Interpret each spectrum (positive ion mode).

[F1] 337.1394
strong (>30%): 166.050 [C8H8NO3+] 319.129 [C16H19N2O5+] 283.108 [C16H15N2O3+] 301.118 [C16H17N2O4+] 152.071 [C8H10NO2+]
medium (5-30%): 182.045 [C8H8NO4+] 176.034 [C9H6NO3+] 271.107 126.092 [C7H12NO+] 289.119 [C15H17N2O4+] 105.034 [C7H5O+] 92.050 [C6H6N+] 194.045 [C9H8NO4+] 96.081 [C6H10N+] 255.112 65.039 [C5H5+] 259.071 [C13H11N2O4+] 124.076 [C7H10NO+] 227.118 [C14H15N2O+] 228.102 [C14H14NO2+] 240.089 199.086
Interpretation: Likely formula C16H20N2O6 ([M+H]+, ion C16H21N2O6+). Collision energy 27.5.

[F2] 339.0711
strong (>30%): 203.034 [C11H7O4+] 163.039 [C9H7O3+]
medium (5-30%): 147.044 [C9H7O2+] 135.044 [C8H7O2+] 231.029 [C12H7O5+] 145.028 [C9H5O2+] 279.051 [C13H11O7+] 261.040 [C13H9O6+] 177.055 [C10H9O3+] 117.034 [C8H5O+] 291.050 175.040 [C10H7O3+]
weak (<5%): 215.034 [C12H7O4+] 89.039 [C7H5+] 149.023 [C8H5O3+] 177.019 233.045 179.034 70.066 205.050 95.013 85.029
Interpretation: Likely formula C15H14O9 ([M+H]+, ion C15H15O9+). Collision energy 27.5.

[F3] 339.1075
strong (>30%): 177.055 [C10H9O3+] 145.029 [C9H5O2+]
medium (5-30%): 117.034 [C8H5O+] 149.060 [C9H9O2+] 89.039 [C7H5+] 195.065 [C10H11O4+]
weak (<5%): 81.034 [C5H5O+] 99.045 339.111 [C16H19O8+ precursor] 321.098 109.029 85.029 134.037 135.044 127.039 97.029 69.034 163.039
Interpretation: Ion formula C16H19O8+; adduct and structure open. Collision energy 27.5.

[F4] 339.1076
strong (>30%): 177.055 [C10H9O3+] 145.029 [C9H5O2+]
medium (5-30%): 204.066 122.060 81.034 [C5H5O+] 117.034 [C8H5O+] 172.040 136.076 321.097 [C16H17O7+] 109.029 [C6H5O2+] 149.060 [C9H9O2+] 144.045 89.039 [C7H5+] 69.034 [C4H5O+] 85.029 [C4H5O2+]
weak (<5%): 116.050 127.039 [C6H7O3+] 53.040 [C4H5+] 97.029 148.076 162.055 195.065
Interpretation: Ion formula C16H19O8+; adduct and structure open. Collision energy 27.5.

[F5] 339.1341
strong (>30%): 204.066 [C11H10NO3+] 122.060 [C7H8NO+] 172.039 [C10H6NO2+] 136.076 [C8H10NO+]
medium (5-30%): 339.134 [C19H19N2O4+ precursor] 144.045 [C9H6NO+] 177.055 [C10H9O3+] 116.050 [C8H6N+] 148.076 [C9H10NO+] 145.029 [C9H5O2+] 162.055 [C9H8NO2+] 120.081 [C8H10N+] 279.113 [C17H15N2O2+] 174.055 [C10H8NO2+] 94.066 [C6H8N+]
weak (<5%): 251.118 [C16H15N2O+] 138.055 [C7H8NO2+] 117.034 [C8H5O+] 311.139 [C18H19N2O3+] 81.034 [C5H5O+] 146.060 [C9H8NO+] 89.039
Interpretation: Ion formula C19H19N2O4+; adduct and structure open. Collision energy 27.5.

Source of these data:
Source given for the study: Perilla frutescens
Mass spectrometer: Q Exactive
Study: Reference metabolome of Perilla frutescens, several tissues, redundant spectra removed
